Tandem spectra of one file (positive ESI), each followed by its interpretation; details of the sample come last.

dict(spectrumId=1, selectedIonMz=738.5076, precursorCharge="1+", mzs=[738.5079, 736.4898, 599.4941, 598.4926, 597.4877, 595.4650, 313.2755, 164.0068], intensities=[97, 22, 13, 58, 100, 4, 13, 5], assignment=["C41H73NO8P+ precursor", "", "", "C35H69NO4P+ loss of C6H4O4", "C39H65O4+ loss of C2H8NO4P", "", "", ""])
Call: Fragments are those of a phosphatidylethanolamine. Mass fits PE 36:5, C41H72NO8P, as [M+H]+. Sum composition; the individual chains are not resolved. RT 12.7 min.

dict(spectrumId=2, selectedIonMz=790.5635, precursorCharge="1+", mzs=[790.5654, 787.6119, 772.5457, 185.0760, 184.0740, 124.9996], intensities=[11, 5, 5, 10, 100, 4], assignment=["C42H81NO10P+ precursor", "", "C42H79NO9P+ loss of H2O", "", "", "C2H6O4P+"])
Call: Likely formula C42H80NO10P ([M+H]+, ion C42H81NO10P+). (p = 0.91). RT 11.7 min.

dict(spectrumId=3, selectedIonMz=786.6013, precursorCharge="1+", mzs=[786.6011, 645.4922, 185.0778, 184.0719], intensities=[25, 7, 6, 100], assignment=["C44H85NO8P+ precursor", "", "", "C5H15NO4P+"])
Call: phosphatidylcholine; PC 36:2; C44H84NO8P; [M+H]+. Only the total of carbons and double bonds is known. RT 12.1 min.

dict(spectrumId=4, selectedIonMz=738.5089, precursorCharge="1+", mzs=[738.5089, 735.4564, 735.3603, 600.5065, 599.4904, 598.4905, 598.4354, 597.4899, 330.2781, 311.2560, 203.1764, 184.0728, 147.1196], intensities=[66, 6, 6, 4, 8, 39, 5, 100, 7, 23, 5, 12, 4], assignment=["", "", "", "", "", "", "", "C39H65O4+ loss of C2H8NO4P", "C22H36NO+", "C19H35O3+", "", "C5H15NO4P+", ""])
Call: The ion is C41H73NO8P+. Likely class: Glycerophospholipids. (p = 1.00). RT 12.6 min.

dict(spectrumId=5, selectedIonMz=738.5071, precursorCharge="1+", mzs=[738.5092, 599.4861, 598.4866, 597.4863, 597.4250, 330.2800, 312.2686, 311.2565, 184.0751, 135.1171, 121.0997, 95.0855], intensities=[37, 8, 31, 100, 4, 5, 7, 26, 7, 6, 7, 4], assignment=["C41H73NO8P+ precursor", "", "", "C39H65O4+ loss of C2H8NO4P", "C34H62O6P+ loss of C7H11NO2", "C22H36NO+", "C22H34N+", "C19H35O3+", "C12H10NO+", "C10H15+", "C9H13+", "C7H11+"])
Call: The ion is C41H73NO8P+. (p = 1.00). RT 12.6 min.

dict(spectrumId=6, selectedIonMz=762.5078, precursorCharge="1+", mzs=[762.5056, 760.5522, 623.5041, 622.4966, 621.4857, 354.2800, 237.2238, 184.0736, 147.0835, 121.1031, 101.0707], intensities=[70, 4, 11, 27, 100, 5, 6, 20, 4, 6, 76], assignment=["C43H73NO8P+ precursor", "", "C41H67O4+ loss of C2H6NO4P", "C37H69NO4P+ loss of C6H4O4", "C41H65O4+ loss of C2H8NO4P", "C24H36NO+", "", "C5H15NO4P+", "", "", ""])
Call: The ion is C43H73NO8P+. (p = 0.98). RT 12.4 min.

dict(spectrumId=7, selectedIonMz=804.5553, precursorCharge="1+", mzs=[804.5535, 802.6005, 801.5941, 785.5840, 784.5884, 185.0760, 184.0734], intensities=[50, 9, 5, 5, 14, 9, 100], assignment=["C46H79NO8P+ precursor", "", "", "", "", "", "C5H15NO4P+"])
Call: Lipid: PC 38:7 (C46H78NO8P, [M+H]+). RT 12.7 min.

dict(spectrumId=8, selectedIonMz=804.5573, precursorCharge="1+", mzs=[804.5531, 802.6046, 802.5253, 801.5904, 184.0728], intensities=[25, 5, 4, 5, 100], assignment=["C46H79NO8P+ precursor", "", "", "", "C5H15NO4P+"])
Call: Fragments are those of a phosphatidylcholine. Mass fits PC 38:7, C46H78NO8P, as [M+H]+. RT 12.7 min.

dict(spectrumId=9, selectedIonMz=714.5080, precursorCharge="1+", mzs=[714.5065, 575.4919, 574.4919, 573.4856, 573.4280, 573.1724, 441.2015, 311.2576, 280.2625, 237.2208, 161.0208], intensities=[41, 5, 43, 100, 6, 4, 4, 7, 6, 7, 5], assignment=["C39H73NO8P+ precursor", "", "", "C37H65O4+ loss of C2H8NO4P", "C32H62O6P+ loss of C7H11NO2", "", "", "C19H35O3+", "C18H34NO+", "C16H29O+", "C2H10O6P+"])
Call: PE 34:3, C39H72NO8P, [M+H]+; phosphatidylethanolamine by its class-specific fragments. RT 12.7 min.

dict(spectrumId=10, selectedIonMz=760.4907, precursorCharge="1+", mzs=[760.4895, 758.4753, 757.5024, 757.0004, 756.4969, 717.4447, 624.5071, 623.4987, 620.4704, 619.4715, 597.4874, 337.2684, 184.0736, 164.0054], intensities=[100, 18, 14, 21, 19, 29, 17, 59, 14, 46, 26, 17, 37, 19], assignment=["C41H72NNaO8P+ precursor", "", "", "", "", "C39H67NaO8P+ loss of C2H5N", "", "C39H68NaO4+ loss of C2H4NO4P", "C40H62NO4+ loss of CH10NaO4P", "", "", "C19H38NaO3+", "", ""])
Call: The ion is C41H72NNaO8P+. This ion alone may not settle the call. (p = 0.98). RT 12.7 min.

dict(spectrumId=11, selectedIonMz=784.4898, precursorCharge="1+", mzs=[784.4893, 781.5292, 766.5349, 742.4491, 644.4720, 643.4739, 625.5151, 622.4819, 487.2290, 341.3049, 184.0728, 164.0083, 124.0887, 120.9652], intensities=[67, 10, 8, 10, 8, 27, 9, 8, 8, 7, 100, 13, 20, 7], assignment=["C43H72NNaO8P+ precursor", "", "", "", "C37H68NNaO4P+ loss of C6H4O4", "", "", "", "", "C21H41O3+", "", "C2H8NNaO4P+", "", ""])
Call: The ion is C43H72NNaO8P+. Likely class: Glycerophospholipids. This ion alone may not settle the call. (p = 0.96). RT 12.4 min.

dict(spectrumId=12, selectedIonMz=701.5610, precursorCharge="1+", mzs=[701.5630, 185.0753, 184.0732], intensities=[26, 5, 100], assignment=["C39H78N2O6P+ precursor", "", "C5H15NO4P+"])
Call: [M+H]+ of SM 34:2;O2, C39H77N2O6P (rule-based lipid annotation). Only the total of carbons and double bonds is known. RT 12.0 min.

dict(spectrumId=13, selectedIonMz=537.5338, precursorCharge="1+", mzs=[537.5347, 300.3115, 299.3060, 284.2931, 283.2802, 282.2785, 281.2936, 254.2472], intensities=[66, 4, 25, 4, 27, 100, 18, 4], assignment=["C34H69N2O2+ precursor", "", "C18H39N2O+", "C18H38NO+", "", "C18H36NO+", "C18H37N2+", "C16H32NO+"])
Call: Likely formula C34H68N2O2 ([M+H]+, ion C34H69N2O2+). (p = 0.97). RT 12.5 min.
Possible structures for C34H68N2O2 [M+H]+ (probability): N-[2-(hexadecanoylamino)ethyl]hexadecanamide, CCCCCCCCCCCCCCCC(=O)NCCNC(=O)CCCCCCCCCCCCCCC 0.47; none of these 0.53

dict(spectrumId=14, selectedIonMz=473.3195, precursorCharge="1+", mzs=[473.3162, 471.3228, 418.2590, 417.2551, 402.7146, 363.2036, 362.1911, 361.1929, 334.9437, 305.1316, 303.8118, 250.0679, 249.0675, 231.0593], intensities=[100, 9, 6, 55, 5, 4, 17, 60, 4, 63, 4, 7, 21, 4], assignment=["C29H46O3P+ precursor", "", "", "C25H38O3P+ loss of C4H8", "", "", "", "C21H30O3P+ loss of C8H16", "", "C17H22O3P+ loss of C12H24", "", "", "", ""])
Call: Likely formula C29H45O3P ([M+H]+, ion C29H46O3P+). (p = 0.90). RT 12.0 min.
Possible structures for C29H45O3P [M+H]+ (probability): CC(C)(C)c1ccc(OP(C)(=O)Oc2ccc(C(C)(C)C)cc2C(C)(C)C)c(C(C)(C)C)c1 0.25; bis(2,4-ditert-butylphenyl) methyl phosphite, COP(Oc1ccc(C(C)(C)C)cc1C(C)(C)C)Oc1ccc(C(C)(C)C)cc1C(C)(C)C 0.14; Cc1cc(C(C)(C)C)c(OP(O)Oc2ccc(C(C)(C)C)cc2C(C)(C)C)c(C(C)(C)C)c1 0.11; none of these 0.50

dict(spectrumId=15, selectedIonMz=738.5090, precursorCharge="1+", mzs=[738.5125, 735.5125, 598.4933, 598.4203, 597.4868, 361.2684, 311.2585, 270.2357, 203.1757, 194.9972, 184.0712, 119.0858, 97.1019, 89.9670], intensities=[45, 11, 50, 6, 100, 6, 24, 8, 10, 6, 17, 6, 6, 6], assignment=["C41H73NO8P+ precursor", "", "C35H69NO4P+ loss of C6H4O4", "C33H61NO6P+ loss of C8H12O2", "C39H65O4+ loss of C2H8NO4P", "", "C19H35O3+", "", "", "", "", "C9H11+", "C7H13+", ""])
Call: The ion is C41H73NO8P+. Likely class: Glycerophospholipids. (p = 1.00). RT 12.6 min.

dict(spectrumId=16, selectedIonMz=338.3422, precursorCharge="1+", mzs=[338.3418, 322.3175, 321.3156, 303.3056, 149.1320, 142.1221, 135.1175, 128.1057, 114.0915, 111.1169, 109.0999, 97.1015, 95.0851, 83.0854], intensities=[100, 2, 12, 3, 2, 2, 2, 2, 2, 3, 2, 2, 2, 3], assignment=["C22H44NO+ precursor", "", "C22H41O+ loss of NH3", "C22H39+ loss of H2O + NH3", "C11H17+ loss of C11H27NO", "C8H16NO+ loss of C14H28", "C10H15+", "C7H14NO+", "C6H12NO+", "C8H15+", "C8H13+", "C7H13+", "C7H11+", "C6H11+"])
Call: Likely formula C22H43NO ([M+H]+, ion C22H44NO+). (p = 0.99). RT 11.9 min.

dict(spectrumId=17, selectedIonMz=738.5074, precursorCharge="1+", mzs=[738.5071, 735.4951, 599.4952, 598.4903, 597.4878, 311.2578, 203.1758, 184.0727, 146.1047], intensities=[81, 4, 6, 41, 100, 16, 5, 6, 4], assignment=["C41H73NO8P+ precursor", "", "", "", "C39H65O4+ loss of C2H8NO4P", "C19H35O3+", "", "C5H15NO4P+", ""])
Call: The ion is C41H73NO8P+. (p = 1.00). RT 12.6 min.

dict(spectrumId=18, selectedIonMz=854.5731, precursorCharge="1+", mzs=[854.5741, 851.5642, 185.0760, 184.0731], intensities=[46, 5, 5, 100], assignment=["C50H81NO8P+ precursor", "", "", "C5H15NO4P+"])
Call: PC 42:10, C50H80NO8P, [M+H]+; phosphatidylcholine by its class-specific fragments. RT 12.6 min.

dict(spectrumId=19, selectedIonMz=762.5072, precursorCharge="1+", mzs=[762.5087, 623.4957, 622.4909, 621.4885, 354.2840, 311.2597, 184.0722, 101.0702], intensities=[84, 10, 40, 100, 5, 6, 17, 43], assignment=["C43H73NO8P+ precursor", "", "", "C41H65O4+ loss of C2H8NO4P", "", "", "C5H15NO4P+", ""])
Call: The ion is C43H73NO8P+. (p = 0.99). RT 12.4 min.

dict(spectrumId=20, selectedIonMz=834.5989, precursorCharge="1+", mzs=[834.5985, 832.5580, 651.5364, 184.0720], intensities=[40, 7, 6, 100], assignment=["C48H85NO8P+ precursor", "", "", "C5H15NO4P+"])
Call: Level 3: PC 40:6 | C48H84NO8P | [M+H]+. Only the total of carbons and double bonds is known. RT 11.8 min.

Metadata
Mass spectrometer: maXis
Sample metadata: run type: pooled QC
Title: CalTech murine model autism study
Accession: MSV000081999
